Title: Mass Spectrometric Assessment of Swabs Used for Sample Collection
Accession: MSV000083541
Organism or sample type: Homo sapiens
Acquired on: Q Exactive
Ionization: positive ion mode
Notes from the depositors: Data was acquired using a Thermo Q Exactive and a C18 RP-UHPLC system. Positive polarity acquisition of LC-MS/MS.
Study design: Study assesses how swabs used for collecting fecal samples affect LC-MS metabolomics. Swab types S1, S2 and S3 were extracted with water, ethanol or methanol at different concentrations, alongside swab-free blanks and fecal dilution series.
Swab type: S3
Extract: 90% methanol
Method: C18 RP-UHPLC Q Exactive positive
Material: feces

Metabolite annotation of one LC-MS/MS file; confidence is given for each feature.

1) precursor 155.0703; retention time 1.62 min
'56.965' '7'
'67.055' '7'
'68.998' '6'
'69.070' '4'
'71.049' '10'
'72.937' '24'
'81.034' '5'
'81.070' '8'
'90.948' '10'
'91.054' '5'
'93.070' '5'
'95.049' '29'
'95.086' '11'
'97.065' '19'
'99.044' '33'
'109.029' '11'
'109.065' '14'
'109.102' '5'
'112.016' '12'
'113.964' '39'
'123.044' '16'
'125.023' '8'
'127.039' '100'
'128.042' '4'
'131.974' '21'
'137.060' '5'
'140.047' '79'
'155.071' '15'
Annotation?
Ion formula C8H11O3+; adduct and structure open. May be an in-source fragment. Confidence 1.00.
Peak assignments: 67.055: C5H7+ loss of C3H4O3 | 68.998: C3HO2+ loss of C5H10O | 69.070: C5H9+ loss of C3H2O3 | 71.049: C4H7O+ loss of C4H4O2 | 81.034: C5H5O+ loss of C3H6O2 | 81.070: C6H9+ loss of C2H2O3 | 91.054: C7H7+ loss of CH2O2 + H2O | 93.070: C7H9+ loss of CH2O3 | 95.049: C6H7O+ loss of C2H4O2 | 97.065: C6H9O+ loss of C2H2O2 | 99.044: C5H7O2+ loss of C3H4O | 109.029: C6H5O2+ loss of C2H6O | 109.065: C7H9O+ loss of CH2O2 | 112.016: C5H4O3+• | 123.044: C7H7O2+ loss of CH4O | 125.023: C6H5O3+ loss of C2H6 | 127.039: C6H7O3+ loss of C2H4 | 137.060: C8H9O2+ loss of H2O | 140.047: C7H8O3+• | 155.071: C8H11O3+ (precursor)

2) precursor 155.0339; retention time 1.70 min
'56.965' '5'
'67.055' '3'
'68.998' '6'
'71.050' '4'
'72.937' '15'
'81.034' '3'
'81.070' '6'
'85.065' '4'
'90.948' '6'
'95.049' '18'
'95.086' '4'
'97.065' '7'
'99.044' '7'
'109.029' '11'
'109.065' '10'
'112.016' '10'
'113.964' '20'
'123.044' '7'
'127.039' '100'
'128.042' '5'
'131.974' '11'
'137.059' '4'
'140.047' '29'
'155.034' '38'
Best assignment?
C7H7O4+; most likely C7H6O4 as [M+H]+. No structure assigned. Confidence 0.95.
Peak assignments: 68.998: C3HO2+ loss of C4H6O2 | 71.050: C4H7O+ loss of C3O3 | 99.044: C5H7O2+ loss of C2O2 | 109.029: C6H5O2+ loss of CH2O2 | 112.016: C5H4O3+• | 127.039: C6H7O3+ loss of CO | 155.034: C7H7O4+ (precursor)

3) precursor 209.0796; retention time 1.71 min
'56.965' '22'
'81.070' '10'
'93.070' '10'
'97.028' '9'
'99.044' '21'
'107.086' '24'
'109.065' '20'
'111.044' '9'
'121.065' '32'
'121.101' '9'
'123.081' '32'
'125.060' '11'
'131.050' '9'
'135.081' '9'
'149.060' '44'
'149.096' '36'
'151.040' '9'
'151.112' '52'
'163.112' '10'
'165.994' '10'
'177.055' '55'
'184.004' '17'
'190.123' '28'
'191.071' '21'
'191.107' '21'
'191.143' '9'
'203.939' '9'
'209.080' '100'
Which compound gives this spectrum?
Ion formula C11H13O4+; adduct and structure open. Confidence 1.00.
Peak assignments: 81.070: C6H9+ | 93.070: C7H9+ | 97.028: C5H5O2+ | 99.044: C5H7O2+ | 107.086: C8H11+ | 109.065: C7H9O+ | 111.044: C6H7O2+ loss of C5H6O2 | 121.065: C8H9O+ loss of C3H4O3 | 123.081: C8H11O+ loss of C3H2O3 | 125.060: C7H9O2+ loss of C4H4O2 | 131.050: C9H7O+ loss of C2H6O3 | 135.081: C9H11O+ loss of C2H2O3 | 149.060: C9H9O2+ loss of C2H4O2 | 151.040: C8H7O3+ loss of C3H6O | 177.055: C10H9O3+ loss of CH4O | 191.071: C11H11O3+ loss of H2O | 209.080: C11H13O4+ (precursor)

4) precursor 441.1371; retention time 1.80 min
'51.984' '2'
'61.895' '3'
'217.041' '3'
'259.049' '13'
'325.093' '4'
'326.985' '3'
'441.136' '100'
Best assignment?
Unknown.

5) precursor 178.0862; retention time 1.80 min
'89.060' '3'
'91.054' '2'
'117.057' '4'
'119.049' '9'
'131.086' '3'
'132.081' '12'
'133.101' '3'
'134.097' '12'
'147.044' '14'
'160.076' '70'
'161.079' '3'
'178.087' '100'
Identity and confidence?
C10H12NO2+; most likely C10H11NO2 as [M+H]+. No structure assigned. Confidence 0.88.
Peak assignments: 119.049: C8H7O+ loss of C2H5NO | 132.081: C9H10N+ loss of CH2O2 | 134.097: C9H12N+ loss of CO2 | 147.044: C9H7O2+ loss of CH5N | 160.076: C10H10NO+ loss of H2O | 178.087: C10H12NO2+ (precursor)
Structure candidates for C10H11NO2 [M+H]+, most likely first: CN1CC23CC1C=CC2=CC(=O)O3: 0.06 | 3-(methylaminomethyl)-3H-2-benzofuran-1-one, CNCC1OC(=O)c2ccccc21: 0.06 | other: 0.88

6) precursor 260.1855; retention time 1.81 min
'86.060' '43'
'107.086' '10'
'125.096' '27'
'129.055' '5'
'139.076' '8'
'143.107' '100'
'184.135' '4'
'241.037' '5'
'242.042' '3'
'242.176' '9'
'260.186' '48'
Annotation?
Ion formula C13H26NO4+; adduct and structure open. Confidence 0.99.
Peak assignments: 86.060: C4H8NO+ | 107.086: C8H11+ | 129.055: C6H9O3+ | 139.076: C8H11O2+ | 143.107: C8H15O2+ | 242.176: C13H24NO3+ loss of H2O | 260.186: C13H26NO4+ (precursor)

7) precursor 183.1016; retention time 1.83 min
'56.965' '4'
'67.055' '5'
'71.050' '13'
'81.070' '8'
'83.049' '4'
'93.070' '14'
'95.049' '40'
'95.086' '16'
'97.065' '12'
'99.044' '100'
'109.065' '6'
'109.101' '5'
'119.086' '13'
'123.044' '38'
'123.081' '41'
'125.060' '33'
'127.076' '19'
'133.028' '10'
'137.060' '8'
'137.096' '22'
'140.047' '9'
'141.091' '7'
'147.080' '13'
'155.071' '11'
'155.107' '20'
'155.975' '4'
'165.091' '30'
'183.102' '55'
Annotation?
Ion formula C10H15O3+; adduct and structure open. Confidence 0.97.
Peak assignments: 67.055: C5H7+ | 71.050: C4H7O+ | 81.070: C6H9+ | 83.049: C5H7O+ | 93.070: C7H9+ loss of C3H6O3 | 95.049: C6H7O+ loss of C4H8O2 | 95.086: C7H11+ loss of C3H4O3 | 97.065: C6H9O+ loss of C4H6O2 | 99.044: C5H7O2+ loss of C5H8O | 109.065: C7H9O+ loss of C3H6O2 | 109.101: C8H13+ loss of C2H2O3 | 119.086: C9H11+ loss of CH2O2 + H2O | 123.044: C7H7O2+ loss of C3H8O | 123.081: C8H11O+ loss of C2H4O2 | 125.060: C7H9O2+ loss of C3H6O | 127.076: C7H11O2+ loss of C3H4O | 137.060: C8H9O2+ loss of C2H6O | 137.096: C9H13O+ loss of CH2O2 | 141.091: C8H13O2+ loss of C2H2O | 147.080: C10H11O+ loss of 2 H2O | 155.071: C8H11O3+ loss of C2H4 | 155.107: C9H15O2+ loss of CO | 165.091: C10H13O2+ loss of H2O | 183.102: C10H15O3+ (precursor)

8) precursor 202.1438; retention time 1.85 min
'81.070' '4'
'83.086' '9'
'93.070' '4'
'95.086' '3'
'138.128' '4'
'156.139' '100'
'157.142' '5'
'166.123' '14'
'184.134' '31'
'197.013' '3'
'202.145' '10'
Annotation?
C10H20NO3+; most likely C10H19NO3 as [M+H]+. No structure assigned. Likely class: Carboxylic acids and derivatives. Confidence 0.92.
Peak assignments: 81.070: C6H9+ | 83.086: C6H11+ | 93.070: C7H9+ | 138.128: C9H16N+ loss of CH2O2 + H2O | 156.139: C9H18NO+ loss of CH2O2 | 166.123: C10H16NO+ loss of 2 H2O | 184.134: C10H18NO2+ loss of H2O | 202.145: C10H20NO3+ (precursor)

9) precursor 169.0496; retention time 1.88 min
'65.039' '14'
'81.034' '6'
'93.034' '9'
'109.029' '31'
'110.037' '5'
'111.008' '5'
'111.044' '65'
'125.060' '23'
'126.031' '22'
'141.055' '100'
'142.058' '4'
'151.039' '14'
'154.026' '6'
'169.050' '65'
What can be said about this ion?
Ion formula C8H9O4+; adduct and structure open. Confidence 1.00.
Peak assignments: 65.039: C5H5+ | 81.034: C5H5O+ loss of C3H4O3 | 93.034: C6H5O+ loss of C2H4O3 | 109.029: C6H5O2+ loss of C2H4O2 | 111.008: C5H3O3+ loss of C3H6O | 111.044: C6H7O2+ loss of C2H2O2 | 125.060: C7H9O2+ loss of CO2 | 126.031: C6H6O3+• | 141.055: C7H9O3+ loss of CO | 151.039: C8H7O3+ loss of H2O | 169.050: C8H9O4+ (precursor)

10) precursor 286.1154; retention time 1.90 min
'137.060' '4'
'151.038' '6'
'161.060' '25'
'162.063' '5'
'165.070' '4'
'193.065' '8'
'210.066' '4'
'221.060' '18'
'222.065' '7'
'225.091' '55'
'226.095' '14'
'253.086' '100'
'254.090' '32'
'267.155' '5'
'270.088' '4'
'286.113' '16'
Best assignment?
No annotation.

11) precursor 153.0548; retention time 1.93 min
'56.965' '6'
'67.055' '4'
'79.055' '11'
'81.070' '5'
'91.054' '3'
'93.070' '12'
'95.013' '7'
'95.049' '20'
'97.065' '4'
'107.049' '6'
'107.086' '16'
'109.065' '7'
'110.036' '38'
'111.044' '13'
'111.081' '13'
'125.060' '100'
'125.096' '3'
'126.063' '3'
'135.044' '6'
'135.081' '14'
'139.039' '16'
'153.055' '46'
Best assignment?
Ion formula C8H9O3+; adduct and structure open. Confidence 1.00.
Peak assignments: 67.055: C5H7+ loss of C3H2O3 | 79.055: C6H7+ loss of C2H2O3 | 81.070: C6H9+ loss of C2O3 | 95.013: C5H3O2+ loss of C3H6O | 95.049: C6H7O+ loss of C2H2O2 | 107.049: C7H7O+ loss of CH2O2 | 109.065: C7H9O+ loss of CO2 | 110.036: C6H6O2+• | 111.044: C6H7O2+ loss of C2H2O | 125.060: C7H9O2+ loss of CO | 135.044: C8H7O2+ loss of H2O | 139.039: C7H7O3+ loss of CH2 | 153.055: C8H9O3+ (precursor)

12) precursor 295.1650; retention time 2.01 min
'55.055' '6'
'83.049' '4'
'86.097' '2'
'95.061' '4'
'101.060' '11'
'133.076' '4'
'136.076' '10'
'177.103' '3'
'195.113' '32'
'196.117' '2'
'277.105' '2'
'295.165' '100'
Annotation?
Ion formula C15H23N2O4+; adduct and structure open. Confidence 1.00.
Peak assignments: 55.055: C4H7+ | 83.049: C5H7O+ | 86.097: C5H12N+ | 95.061: C5H7N2+ | 101.060: C5H9O2+ | 133.076: C8H9N2+ | 136.076: C8H10NO+ | 177.103: C10H13N2O+ | 195.113: C10H15N2O2+ | 295.165: C15H23N2O4+ (precursor)

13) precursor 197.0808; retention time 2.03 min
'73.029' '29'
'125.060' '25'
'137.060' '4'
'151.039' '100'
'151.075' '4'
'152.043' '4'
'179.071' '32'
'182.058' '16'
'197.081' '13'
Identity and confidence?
Ion formula C10H13O4+; adduct and structure open. Likely class: Organooxygen compounds. Confidence 1.00.
Peak assignments: 73.029: C3H5O2+ | 125.060: C7H9O2+ loss of C3H4O2 | 151.039: C8H7O3+ loss of C2H6O | 151.075: C9H11O2+ loss of CH2O2 | 179.071: C10H11O3+ loss of H2O | 182.058: C9H10O4+• | 197.081: C10H13O4+ (precursor)

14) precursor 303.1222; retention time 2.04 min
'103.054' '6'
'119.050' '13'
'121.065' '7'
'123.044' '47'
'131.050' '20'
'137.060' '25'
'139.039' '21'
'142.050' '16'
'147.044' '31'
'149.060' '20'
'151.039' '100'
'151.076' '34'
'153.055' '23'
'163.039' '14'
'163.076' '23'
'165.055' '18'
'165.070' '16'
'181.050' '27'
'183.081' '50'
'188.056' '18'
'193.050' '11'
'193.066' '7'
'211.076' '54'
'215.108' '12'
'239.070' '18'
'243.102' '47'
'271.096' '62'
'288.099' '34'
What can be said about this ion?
Ion formula C17H19O5+; adduct and structure open. Confidence 1.00.
Peak assignments: 103.054: C8H7+ | 119.050: C8H7O+ | 121.065: C8H9O+ | 123.044: C7H7O2+ | 131.050: C9H7O+ | 137.060: C8H9O2+ | 139.039: C7H7O3+ | 147.044: C9H7O2+ | 149.060: C9H9O2+ | 151.039: C8H7O3+ | 151.076: C9H11O2+ | 153.055: C8H9O3+ | 163.039: C9H7O3+ | 163.076: C10H11O2+ | 165.055: C9H9O3+ | 165.070: C13H9+ | 181.050: C9H9O4+ | 183.081: C13H11O+ | 193.050: C10H9O4+ | 193.066: C14H9O+ | 211.076: C14H11O2+ loss of C3H8O3 | 215.108: C14H15O2+ loss of C3H4O3 | 239.070: C15H11O3+ loss of C2H8O2 | 243.102: C15H15O3+ loss of C2H4O2 | 271.096: C16H15O4+ loss of CH4O | 288.099: C16H16O5+•

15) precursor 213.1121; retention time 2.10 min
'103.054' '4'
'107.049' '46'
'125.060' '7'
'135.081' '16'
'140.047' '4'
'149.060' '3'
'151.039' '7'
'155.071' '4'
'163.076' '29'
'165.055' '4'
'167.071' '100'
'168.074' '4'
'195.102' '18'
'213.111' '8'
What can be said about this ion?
Ion formula C11H17O4+; adduct and structure open. Likely class: Phenols. Confidence 1.00.
Peak assignments: 107.049: C7H7O+ | 125.060: C7H9O2+ loss of C4H8O2 | 135.081: C9H11O+ loss of C2H6O3 | 151.039: C8H7O3+ loss of C3H10O | 163.076: C10H11O2+ loss of CH6O2 | 165.055: C9H9O3+ loss of C2H8O | 167.071: C9H11O3+ loss of C2H6O | 195.102: C11H15O3+ loss of H2O | 213.111: C11H17O4+ (precursor)

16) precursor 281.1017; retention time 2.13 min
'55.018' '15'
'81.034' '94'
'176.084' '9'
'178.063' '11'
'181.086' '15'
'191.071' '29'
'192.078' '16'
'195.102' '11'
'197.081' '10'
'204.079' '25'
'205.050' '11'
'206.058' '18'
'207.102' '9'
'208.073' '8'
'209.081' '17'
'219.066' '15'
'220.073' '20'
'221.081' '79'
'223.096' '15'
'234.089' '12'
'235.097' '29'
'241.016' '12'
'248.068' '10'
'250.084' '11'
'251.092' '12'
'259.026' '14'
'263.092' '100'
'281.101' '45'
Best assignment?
Ion formula C14H17O6+; adduct and structure open. Confidence 0.99.
Peak assignments: 55.018: C3H3O+ | 81.034: C5H5O+ | 178.063: C10H10O3+• | 181.086: C10H13O3+ | 191.071: C11H11O3+ loss of C3H6O3 | 192.078: C11H12O3+• | 195.102: C11H15O3+ loss of C3H2O3 | 197.081: C10H13O4+ loss of C4H4O2 | 204.079: C12H12O3+• | 205.050: C11H9O4+ loss of C3H8O2 | 206.058: C11H10O4+• | 207.102: C12H15O3+ loss of C2H2O3 | 209.081: C11H13O4+ loss of C3H4O2 | 219.066: C12H11O4+ loss of C2H6O2 | 220.073: C12H12O4+• | 221.081: C12H13O4+ loss of C2H4O2 | 223.096: C12H15O4+ loss of C2H2O2 | 234.089: C13H14O4+• | 235.097: C13H15O4+ loss of CH2O2 | 248.068: C13H12O5+• | 250.084: C13H14O5+• | 251.092: C13H15O5+ loss of CH2O | 263.092: C14H15O5+ loss of H2O | 281.101: C14H17O6+ (precursor)

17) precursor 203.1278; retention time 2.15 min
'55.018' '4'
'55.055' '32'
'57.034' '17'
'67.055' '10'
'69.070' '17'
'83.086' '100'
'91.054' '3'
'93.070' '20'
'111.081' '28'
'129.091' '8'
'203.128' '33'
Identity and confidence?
Ion formula C10H19O4+; adduct and structure open. Confidence 1.00.
Peak assignments: 55.055: C4H7+ | 57.034: C3H5O+ | 67.055: C5H7+ | 69.070: C5H9+ | 83.086: C6H11+ | 93.070: C7H9+ | 111.081: C7H11O+ loss of C3H8O3 | 129.091: C7H13O2+ loss of C3H6O2 | 203.128: C10H19O4+ (precursor)
Structure candidates, most likely first: O=C(CCCCCCO)OCC(O)CO as [M+H-H2O]+ (in silico): 0.11 | 2,3-dihydroxypropyl hept-4-enoate, CCC=CCCC(=O)OCC(O)CO as [M+H]+: 0.04 | other: 0.85

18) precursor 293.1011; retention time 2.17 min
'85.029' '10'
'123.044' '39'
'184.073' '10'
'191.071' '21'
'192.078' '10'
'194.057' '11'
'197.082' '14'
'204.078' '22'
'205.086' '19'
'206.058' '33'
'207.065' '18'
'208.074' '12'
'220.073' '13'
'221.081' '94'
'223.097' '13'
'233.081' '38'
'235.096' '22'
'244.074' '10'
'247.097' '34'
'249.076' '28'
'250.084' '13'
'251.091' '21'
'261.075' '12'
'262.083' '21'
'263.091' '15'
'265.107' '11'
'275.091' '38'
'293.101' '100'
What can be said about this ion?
Formula C15H16O6 ([M+H]+), rings plus double bonds: 8. No structure assigned.
Peak assignments: 85.029: C4H5O2+ | 123.044: C7H7O2+ | 184.073: C9H12O4+• | 191.071: C11H11O3+ | 192.078: C11H12O3+• | 194.057: C10H10O4+• | 197.082: C10H13O4+ loss of C5H4O2 | 204.078: C12H12O3+• | 205.086: C12H13O3+ loss of C3H4O3 | 206.058: C11H10O4+• | 207.065: C11H11O4+ loss of C4H6O2 | 208.074: C11H12O4+• | 220.073: C12H12O4+• | 221.081: C12H13O4+ loss of C3H4O2 | 223.097: C12H15O4+ loss of C3H2O2 | 233.081: C13H13O4+ loss of C2H4O2 | 235.096: C13H15O4+ loss of C2H2O2 | 244.074: C14H12O4+• | 247.097: C14H15O4+ loss of CH2O2 | 249.076: C13H13O5+ loss of C2H4O | 250.084: C13H14O5+• | 251.091: C13H15O5+ loss of C2H2O | 261.075: C14H13O5+ loss of CH4O | 263.091: C14H15O5+ loss of CH2O | 265.107: C14H17O5+ loss of CO | 275.091: C15H15O5+ loss of H2O | 293.101: C15H17O6+ (precursor)

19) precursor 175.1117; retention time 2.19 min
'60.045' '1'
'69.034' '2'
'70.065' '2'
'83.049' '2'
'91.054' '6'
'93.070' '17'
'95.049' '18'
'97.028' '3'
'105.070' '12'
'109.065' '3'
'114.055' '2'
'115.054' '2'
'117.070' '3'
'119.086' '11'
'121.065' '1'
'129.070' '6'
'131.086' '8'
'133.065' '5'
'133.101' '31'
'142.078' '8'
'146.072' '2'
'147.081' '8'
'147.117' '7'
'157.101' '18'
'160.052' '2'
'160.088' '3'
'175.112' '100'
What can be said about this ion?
Ion formula C12H15O+; adduct and structure open. Confidence 1.00.
Peak assignments: 69.034: C4H5O+ | 83.049: C5H7O+ loss of C7H8 | 91.054: C7H7+ loss of C5H8O | 93.070: C7H9+ loss of C5H6O | 95.049: C6H7O+ loss of C6H8 | 105.070: C8H9+ loss of C4H6O | 109.065: C7H9O+ loss of C5H6 | 115.054: C9H7+ loss of C3H8O | 117.070: C9H9+ loss of C3H6O | 119.086: C9H11+ loss of C3H4O | 129.070: C10H9+ loss of C2H6O | 131.086: C10H11+ loss of C2H4O | 133.065: C9H9O+ loss of C3H6 | 142.078: C11H10+• | 147.081: C10H11O+ loss of C2H4 | 147.117: C11H15+ loss of CO | 157.101: C12H13+ loss of H2O | 160.088: C11H12O+• | 175.112: C12H15O+ (precursor)

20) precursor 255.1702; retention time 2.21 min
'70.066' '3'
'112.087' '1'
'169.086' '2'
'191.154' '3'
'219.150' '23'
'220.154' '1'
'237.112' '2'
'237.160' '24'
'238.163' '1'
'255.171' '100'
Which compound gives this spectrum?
Ion formula C13H23N2O3+; adduct and structure open. Confidence 0.96.
Peak assignments: 70.066: C4H8N+ | 169.086: C9H13O3+ loss of C4H10N2 | 191.154: C12H19N2+ loss of CH2O2 + H2O | 219.150: C13H19N2O+ loss of 2 H2O | 237.160: C13H21N2O2+ loss of H2O | 255.171: C13H23N2O3+ (precursor)

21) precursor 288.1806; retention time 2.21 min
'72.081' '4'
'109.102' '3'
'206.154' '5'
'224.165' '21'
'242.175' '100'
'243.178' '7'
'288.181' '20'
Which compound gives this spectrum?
C14H26NO5+; most likely C14H25NO5 as [M+H]+. No structure assigned. Confidence 0.98.
Peak assignments: 206.154: C13H20NO+ loss of CH6O4 | 224.165: C13H22NO2+ loss of CH2O2 + H2O | 242.175: C13H24NO3+ loss of CH2O2 | 288.181: C14H26NO5+ (precursor)

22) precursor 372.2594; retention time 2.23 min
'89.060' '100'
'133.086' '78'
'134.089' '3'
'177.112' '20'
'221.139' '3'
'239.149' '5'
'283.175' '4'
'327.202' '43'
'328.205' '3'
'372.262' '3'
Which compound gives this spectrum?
C16H38NO8+; most likely C16H34O8 as [M+NH4]+. No structure assigned. Likely class: Organooxygen compounds. Confidence 0.95.
Peak assignments: 89.060: C4H9O2+ | 177.112: C8H17O4+ | 239.149: C10H23O6+ | 327.202: C14H31O8+ loss of C2H7N | 372.262: C16H38NO8+ (precursor)
Structure candidates for C16H34O8 [M+NH4]+, most likely first: CCOCCOCCOCCOCCOCCOCCOCCO: 0.20 | other: 0.80
